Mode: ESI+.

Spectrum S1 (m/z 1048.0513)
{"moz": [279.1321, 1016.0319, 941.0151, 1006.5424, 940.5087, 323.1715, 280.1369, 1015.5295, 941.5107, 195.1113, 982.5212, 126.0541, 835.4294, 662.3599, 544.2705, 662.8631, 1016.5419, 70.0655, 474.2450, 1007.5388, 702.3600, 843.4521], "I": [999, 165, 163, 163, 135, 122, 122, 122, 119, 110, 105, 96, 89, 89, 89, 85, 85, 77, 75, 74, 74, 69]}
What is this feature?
No annotation. RT 258 s.

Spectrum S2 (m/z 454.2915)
{"moz": [313.2724, 314.2770, 311.2556, 257.2464, 282.2780, 95.0843, 239.2368, 109.1008, 280.2634, 81.0698, 97.1003, 71.0858, 123.1170, 83.0857, 315.2800, 275.2531, 237.2181, 137.1308], "I": [999, 232, 150, 70, 64, 62, 56, 51, 39, 31, 31, 29, 26, 26, 26, 26, 21, 21], "ion": ["C19H37O3+ (loss of C2H8NO4P)", "", "C19H35O3+ (loss of C2H10NO4P)", "C16H33O2+ (loss of C5H12NO5P)", "C18H36NO+ (loss of C3H9O6P)", "C7H11+", "C16H31O+", "C8H13+", "", "", "", "", "", "", "", "", "", ""]}
Best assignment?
LPE 16:0, C21H44NO7P, [M+H]+; lysophosphatidylethanolamine by its class-specific fragments. RT 385 s.

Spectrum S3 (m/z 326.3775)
{"moz": [326.3773, 186.2211, 187.2233, 184.2043], "I": [999, 216, 42, 35], "ion": ["C22H48N+ (precursor)", "C12H28N+ (loss of C10H20)", "", "C12H26N+ (loss of C10H22)"]}
Annotation?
Didecyl-dimethylammonium, CCCCCCCCCC[N+](C)(C)CCCCCCCCCC or a close isomer (C22H48N, [M]+). Likely class: Organonitrogen compounds. RT 431 s.
Chance of each structure for C22H48N [M]+: Didecyl-dimethylammonium, CCCCCCCCCC[N+](C)(C)CCCCCCCCCC 0.96; other 0.04

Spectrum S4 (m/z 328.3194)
{"moz": [266.2830, 328.3191, 267.2863, 284.2936, 104.0713, 240.2652, 95.0845, 285.2943, 91.0524, 81.0713, 252.2665, 109.1002, 310.3128], "I": [999, 818, 324, 250, 249, 223, 188, 171, 124, 74, 66, 59, 55], "ion": ["C18H36N+ (loss of C2H6O2)", "C20H42NO2+ (precursor)", "", "C18H38NO+ (loss of C2H4O)", "C4H10NO2+", "", "C7H11+", "", "", "", "C17H34N+ (loss of C3H8O2)", "C8H13+", ""]}
What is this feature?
Ion formula C20H42NO2+; adduct and structure open. RT 413 s.

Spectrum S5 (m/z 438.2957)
{"moz": [266.2828, 284.2935, 267.2863, 155.0089, 364.2573, 285.2968, 438.2986, 98.9836, 420.2842, 268.2903, 421.2875], "I": [999, 289, 270, 85, 81, 66, 51, 47, 39, 27, 23], "ion": ["C18H36N+ (loss of C3H9O6P)", "C18H38NO+ (loss of C3H7O5P)", "", "C3H8O5P+", "C18H39NO4P+ (loss of C3H6O2)", "", "C21H45NO6P+ (precursor)", "H4O4P+", "C21H43NO5P+ (loss of H2O)", "", ""]}
Best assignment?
Tentative: LPE O-16:1 (C21H44NO6P, [M+H]+). Double-bond position and branching are not determined. Class: ether lysophosphatidylethanolamine. RT 403 s.

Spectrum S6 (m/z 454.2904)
{"moz": [313.2719, 314.2796, 311.2571, 282.2760, 95.0831, 109.1015, 110.0693], "I": [999, 195, 115, 111, 57, 54, 44], "ion": ["C19H37O3+ (loss of C2H8NO4P)", "", "C19H35O3+ (loss of C2H10NO4P)", "C18H36NO+ (loss of C3H9O6P)", "", "C8H13+", ""]}
Annotation?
Lipid: LPE 16:0 (C21H44NO7P, [M+H]+). RT 387 s.

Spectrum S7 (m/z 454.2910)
{"moz": [313.2724, 314.2765, 282.2773, 155.0099, 283.2813, 315.2787, 239.2368], "I": [999, 223, 149, 40, 34, 26, 26], "ion": ["C19H37O3+ (loss of C2H8NO4P)", "", "C18H36NO+ (loss of C3H9O6P)", "C3H8O5P+", "", "", ""]}
Best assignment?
Lipid: LPE 16:0 (C21H44NO7P, [M+H]+). RT 390 s.

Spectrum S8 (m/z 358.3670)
{"moz": [358.3662, 340.3556, 88.0754, 106.0858, 102.0897, 70.0661], "I": [999, 125, 102, 69, 35, 31], "ion": ["C22H48NO2+ (precursor)", "C22H46NO+ (loss of H2O)", "", "", "", ""]}
Annotation?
Ion formula C22H48NO2+; adduct and structure open. RT 422 s.

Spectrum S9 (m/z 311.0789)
{"moz": [156.0755, 108.0435, 156.0099, 92.0491, 311.0793, 154.0601, 245.1019, 218.0212, 173.0572, 155.0674, 157.0773, 127.0488, 230.0792, 141.0517, 109.0471, 125.0574, 126.0643], "I": [999, 447, 356, 219, 150, 122, 115, 98, 93, 64, 54, 52, 50, 50, 26, 22, 21], "ion": ["C6H10N3O2+ (loss of C6H5NO2S)", "C6H6NO+", "C6H6NO2S+ (loss of C6H9N3O2)", "C6H6N+", "C12H15N4O4S+ (precursor)", "C6H8N3O2+ (loss of C6H7NO2S)", "C12H13N4O2+ (loss of H2O2S)", "C6H8N3O4S+ (loss of C6H7N)", "", "", "", "C5H7N2O2+ (loss of C7H8N2O2S)", "", "", "", "", ""]}
What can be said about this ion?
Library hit: Sulfadimethoxine; C12H14N4O4S; [M+H]+; COc1cc(NS(=O)(=O)c2ccc(N)cc2)nc(OC)n1. Ambiguous: Sulfadoxine (COc1ncnc(NS(=O)(=O)c2ccc(N)cc2)c1OC) fits too. Class: Benzene and substituted derivatives. RT 243 s.

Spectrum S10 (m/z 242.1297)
{"moz": [168.0565, 116.0618, 170.0543, 151.0287, 169.0602, 117.0645, 132.0819, 153.0288, 133.0874, 115.0550, 131.0698], "I": [999, 226, 152, 151, 111, 77, 76, 76, 67, 57, 40], "ion": ["C9H11ClN+ (loss of C4H10O)", "", "", "", "", "", "", "", "", "C9H7+ (loss of C4H14ClNO)", ""]}
Best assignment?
threo-Dihydrobupropion, CC(NC(C)(C)C)C(O)c1cccc(Cl)c1 or a close isomer (C13H20ClNO, [M+H]+). Likely class: Benzene and substituted derivatives. RT 359 s.
Chance of each structure for C13H20ClNO [M+H]+: threo-Dihydrobupropion, CC(NC(C)(C)C)C(O)c1cccc(Cl)c1 0.46; other 0.54

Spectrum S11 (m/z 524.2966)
{"moz": [339.2881, 340.2917, 155.0099, 173.0199, 352.2827, 265.2523, 98.9834, 88.0387, 247.2417, 135.1156, 95.0852, 353.2878, 341.2922, 109.1008, 149.1311, 121.1000, 184.0725, 419.2517, 106.0495, 306.2789], "I": [999, 236, 190, 127, 124, 88, 88, 75, 44, 38, 34, 32, 32, 27, 25, 25, 23, 23, 23, 22], "ion": ["C21H39O3+ (loss of C3H8NO6P)", "", "C3H8O5P+", "C3H10O6P+", "C21H38NO3+ (loss of C3H9O6P)", "C18H33O+", "H4O4P+", "C3H6NO2+", "", "", "", "", "", "C8H13+", "", "C9H13+", "", "", "C3H8NO3+", ""]}
What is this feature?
[M+H]+ of C24H46NO9P. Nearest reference: LPS 18:1; the fit is partial. Class: lysophosphatidylserine. RT 398 s.

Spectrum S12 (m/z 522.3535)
{"moz": [184.0726, 104.1066, 522.3528, 124.9992, 185.0757, 86.0963, 504.3432, 339.2886, 258.1089], "I": [999, 256, 150, 62, 62, 52, 40, 35, 24], "ion": ["C5H15NO4P+", "C5H14NO+", "C26H53NO7P+ (precursor)", "C2H6O4P+", "", "C5H12N+", "C26H51NO6P+ (loss of H2O)", "", ""]}
Annotation?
[M+H]+ of LPC 18:1, C26H52NO7P (rule-based lipid annotation). Double-bond position and branching are not determined. RT 408 s.

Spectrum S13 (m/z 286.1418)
{"moz": [201.0537, 135.0426, 171.0409, 143.0494, 115.0529, 173.0578, 286.1444, 151.0992, 202.0560, 110.0696, 133.0649, 225.1421, 117.0682, 134.0963], "I": [999, 350, 201, 195, 152, 133, 123, 71, 58, 58, 47, 28, 27, 25], "ion": ["C12H9O3+ (loss of C5H11N)", "C8H7O2+ (loss of C9H13NO)", "", "C10H7O+ (loss of C7H13NO2)", "C9H7+ (loss of C8H13NO3)", "C11H9O2+ (loss of C6H11NO)", "C17H20NO3+ (precursor)", "", "", "", "", "", "", ""]}
Annotation?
Level 2: Piperine | C17H19NO3 | [M+H]+ | O=C(C=CC=Cc1ccc2c(c1)OCO2)N1CCCCC1 Stereochemistry is not determined. (Alkaloids and derivatives). RT 340 s.

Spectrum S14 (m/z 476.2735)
{"moz": [433.2309, 313.2719, 434.2345, 415.2212, 195.0017, 314.2758, 120.9656, 476.2720, 353.2631, 308.2930, 164.0082, 435.2407, 145.9954, 416.2260, 176.9916], "I": [999, 437, 217, 160, 133, 80, 77, 67, 48, 43, 31, 29, 24, 21, 20], "ion": ["C19H39NaO7P+ (loss of C2H5N)", "C19H37O3+ (loss of C2H7NNaO4P)", "", "C19H37NaO6P+ (loss of C2H7NO)", "C3H9NaO6P+", "", "", "C21H44NNaO7P+ (precursor)", "C19H38NaO4+ (loss of C2H6NO3P)", "", "C2H8NNaO4P+", "", "", "", "C3H7NaO5P+"]}
Identity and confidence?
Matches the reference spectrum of LPE 16:0: C21H44NO7P, ion [M+Na]+. Branching and the place of the chain on the backbone are not determined. Class: lysophosphatidylethanolamine. RT 392 s.

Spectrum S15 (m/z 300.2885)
{"moz": [300.2890, 104.0703, 282.2778, 297.1017, 284.2923, 254.2840, 240.2692, 279.0876, 105.0731, 261.0727, 110.0697], "I": [999, 193, 99, 46, 41, 37, 36, 31, 27, 26, 23], "ion": ["C18H38NO2+ (precursor)", "C4H10NO2+ (loss of C14H28)", "C18H36NO+ (loss of H2O)", "", "", "C17H36N+ (loss of CH2O2)", "C16H34N+ (loss of C2H4O2)", "", "", "", ""]}
Identity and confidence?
C18H38NO2+; most likely C18H37NO2 as [M+H]+. No structure assigned. RT 372 s.

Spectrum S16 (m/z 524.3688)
{"moz": [184.0726, 104.1067, 524.3689, 124.9992, 185.0754, 86.0960, 341.3052, 506.3583], "I": [999, 223, 136, 75, 61, 54, 40, 39], "ion": ["C5H15NO4P+", "C5H14NO+", "C26H55NO7P+ (precursor)", "C2H6O4P+", "", "C5H12N+", "C21H41O3+ (loss of C5H14NO4P)", ""]}
Best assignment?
lysophosphatidylcholine; LPC 18:0; C26H54NO7P; [M+H]+. RT 437 s.

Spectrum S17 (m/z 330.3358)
{"moz": [330.3357, 312.3263, 88.0755, 106.0878, 328.2497, 286.3108, 70.0656], "I": [999, 102, 84, 41, 31, 26, 24], "ion": ["C20H44NO2+ (precursor)", "C20H42NO+ (loss of H2O)", "", "", "", "C18H40NO+ (loss of C2H4O)", ""]}
Best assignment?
Ion formula C20H44NO2+; adduct and structure open. RT 389 s.

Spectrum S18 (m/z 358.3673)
{"moz": [340.3553, 310.3452, 322.3457, 341.3640, 311.3481, 296.3309, 95.0842, 356.2819, 83.0850, 111.1159, 81.0697, 85.1002, 109.0996], "I": [999, 561, 190, 145, 128, 110, 93, 83, 57, 56, 55, 49, 49], "ion": ["C22H46NO+ (loss of H2O)", "C21H44N+ (loss of CH4O2)", "C22H44N+ (loss of 2 H2O)", "", "", "C20H42N+ (loss of C2H6O2)", "C7H11+", "", "C6H11+", "C8H15+", "C6H9+", "C6H13+", "C8H13+"]}
Which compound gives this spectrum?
C22H48NO2+; most likely C22H47NO2 as [M+H]+. No structure assigned. RT 442 s.

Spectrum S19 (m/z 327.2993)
{"moz": [266.2829, 284.2931, 327.2997, 95.0833, 267.2859, 109.0994, 81.0721, 96.0874, 268.2986], "I": [999, 389, 236, 163, 115, 84, 47, 47, 45], "ion": ["C18H36N+ (loss of CH3NO2)", "C18H38NO+ (loss of HNCO)", "C19H39N2O2+ (precursor)", "", "", "", "", "", "C18H38N+ (loss of CHNO2)"]}
Annotation?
Ion formula C19H39N2O2+; adduct and structure open. RT 415 s.

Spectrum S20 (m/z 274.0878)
{"moz": [167.0841, 165.0687, 152.0606, 168.0872, 166.0748, 153.0649], "I": [999, 165, 137, 119, 77, 22], "ion": ["C13H11+ (loss of C2H5NO2S)", "C13H9+ (loss of C2H7NO2S)", "", "", "", ""]}
What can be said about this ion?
Ion formula C15H16NO2S+; adduct and structure open. Likely class: Benzene and substituted derivatives. RT 250 s.

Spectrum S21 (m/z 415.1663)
{"moz": [178.0309, 150.0361, 179.0338, 310.0878, 180.0275, 137.0587, 415.1661, 191.0387], "I": [999, 161, 126, 46, 45, 39, 36, 24], "ion": ["C9H8NOS+", "C8H8NS+", "", "C18H16NO2S+ (loss of C4H11NO2)", "C8H6NO4+", "C8H9O2+", "C22H27N2O4S+ (precursor)", ""]}
Annotation?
[M+H]+, C22H26N2O4S, COc1ccc(C2Sc3ccccc3N(CCN(C)C)C(=O)C2OC(C)=O)cc1, Diltiazem [level 2] Isomers are not excluded. Class: Organoheterocyclic compounds / Benzothiazepines. RT 262 s.

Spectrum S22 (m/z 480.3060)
{"moz": [339.2876, 340.2913, 308.2937, 309.2957, 135.1165, 337.2702, 121.0999, 247.2413, 109.1002, 341.2933, 111.0789, 149.1305, 265.2527], "I": [999, 245, 214, 49, 48, 48, 41, 32, 29, 25, 24, 24, 23], "ion": ["C21H39O3+ (loss of C2H8NO4P)", "", "C20H38NO+ (loss of C3H9O6P)", "", "C10H15+", "C21H37O3+ (loss of C2H10NO4P)", "C9H13+", "", "", "", "", "", ""]}
Best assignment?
lysophosphatidylethanolamine; LPE 18:1; C23H46NO7P; [M+H]+. Double-bond position and branching are not determined. RT 394 s.

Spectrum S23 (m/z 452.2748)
{"moz": [311.2562, 312.2585, 280.2629, 121.1003, 281.2628, 219.2132, 83.0869, 282.2807, 137.1322, 135.1165, 109.1005, 216.0594, 173.0177, 163.1454], "I": [999, 209, 175, 38, 36, 34, 33, 29, 28, 27, 26, 26, 25, 21], "ion": ["C19H35O3+ (loss of C2H8NO4P)", "", "C18H34NO+ (loss of C3H9O6P)", "", "", "", "", "", "", "", "", "", "", ""]}
Annotation?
Fragments are those of a lysophosphatidylethanolamine. Mass fits LPE 16:1, C21H42NO7P, as [M+H]+. The chain is known only by its carbons and double bonds. RT 369 s.

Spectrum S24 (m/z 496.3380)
{"moz": [184.0725, 104.1068, 496.3377, 124.9991, 185.0758, 86.0964, 313.2730, 478.3275, 258.1094], "I": [999, 231, 130, 75, 63, 55, 44, 42, 25], "ion": ["C5H15NO4P+", "C5H14NO+", "C24H51NO7P+ (precursor)", "C2H6O4P+", "", "C5H12N+", "C19H37O3+ (loss of C5H14NO4P)", "C24H49NO6P+ (loss of H2O)", ""]}
What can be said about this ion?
[M+H]+ of LPC 16:0, C24H50NO7P (rule-based lipid annotation). Branching and the place of the chain on the backbone are not determined. RT 398 s.

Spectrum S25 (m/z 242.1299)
{"moz": [168.0560, 116.0610, 151.0292, 170.0530, 153.0284, 115.0549, 169.0587, 117.0544], "I": [999, 225, 137, 123, 83, 63, 54, 46], "ion": ["C9H11ClN+ (loss of C4H10O)", "", "", "", "", "C9H7+ (loss of C4H14ClNO)", "", ""]}
What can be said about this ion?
threo-Dihydrobupropion, CC(NC(C)(C)C)C(O)c1cccc(Cl)c1 or a close isomer (C13H20ClNO, [M+H]+). Likely class: Benzene and substituted derivatives. RT 356 s.
Chance of each structure for C13H20ClNO [M+H]+: threo-Dihydrobupropion, CC(NC(C)(C)C)C(O)c1cccc(Cl)c1 0.46; other 0.54

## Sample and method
Sample origin: Homo sapiens
Acquired on: maXis
Sample metadata: material: saliva; time: time point 4; extract: methanol
Title: SEED - Saliva Metabolomics
